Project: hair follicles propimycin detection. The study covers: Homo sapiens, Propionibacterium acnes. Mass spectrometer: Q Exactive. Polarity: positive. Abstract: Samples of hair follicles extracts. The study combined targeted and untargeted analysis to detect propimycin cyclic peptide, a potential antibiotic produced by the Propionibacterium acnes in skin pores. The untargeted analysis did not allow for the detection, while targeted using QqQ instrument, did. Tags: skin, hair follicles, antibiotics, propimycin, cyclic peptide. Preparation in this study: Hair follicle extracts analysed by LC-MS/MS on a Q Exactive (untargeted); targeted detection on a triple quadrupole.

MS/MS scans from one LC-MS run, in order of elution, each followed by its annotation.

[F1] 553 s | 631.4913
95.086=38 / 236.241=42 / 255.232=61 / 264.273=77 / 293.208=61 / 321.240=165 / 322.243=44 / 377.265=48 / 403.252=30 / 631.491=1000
Ion C37H68NaO6+, likely [M+Na]+ of C37H68O6; structure open.
Fragment ions: 631.491 C37H68NaO6+ precursor | 377.265 C21H38NaO4+ | 321.240 C18H34NaO3+ | 293.208 C16H30NaO3+ | 255.232 C16H31O2+ | 95.086 C7H11+

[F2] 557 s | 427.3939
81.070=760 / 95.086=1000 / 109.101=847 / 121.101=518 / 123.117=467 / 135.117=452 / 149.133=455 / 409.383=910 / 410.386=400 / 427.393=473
Ion C30H51O+, likely [M+H]+ of C30H50O; structure open.
Fragment ions: 427.393 C30H51O+ precursor | 409.383 C30H49+ | 149.133 C11H17+ | 109.101 C8H13+ | 95.086 C7H11+ | 81.070 C6H9+

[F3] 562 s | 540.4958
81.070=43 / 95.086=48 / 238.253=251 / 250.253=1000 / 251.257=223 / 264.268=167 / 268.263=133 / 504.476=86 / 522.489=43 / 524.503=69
Composition C33H66NO4+; not identified further.
Fragment ions: 522.489 C33H64NO3+ | 504.476 C33H62NO2+ | 268.263 C17H34NO+ | 264.268 C18H34N+ | 250.253 C17H32N+ | 238.253 C16H32N+ | 95.086 C7H11+ | 81.070 C6H9+

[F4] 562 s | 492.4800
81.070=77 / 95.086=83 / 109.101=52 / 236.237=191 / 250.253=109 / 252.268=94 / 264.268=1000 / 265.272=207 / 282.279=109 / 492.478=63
Head-group and chain ions give ceramide: Cer 18:1;O2/14:0, C32H63NO3, [M+H-H2O]+. Double-bond positions are not determined.
Fragment ions: 492.478 C32H62NO2+ precursor | 282.279 C18H36NO+ | 264.268 C18H34N+ | 252.268 C17H34N+ | 250.253 C17H32N+ | 236.237 C16H30N+ | 109.101 C8H13+ | 95.086 C7H11+ | 81.070 C6H9+

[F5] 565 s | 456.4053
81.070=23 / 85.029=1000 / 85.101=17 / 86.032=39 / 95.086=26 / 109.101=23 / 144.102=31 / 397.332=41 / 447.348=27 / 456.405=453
Level 3: CAR 20:0 | C27H53NO4 | [M+H]+.
Fragment ions: 456.405 C27H54NO4+ precursor | 397.332 C24H45O4+ | 85.029 C4H5O2+
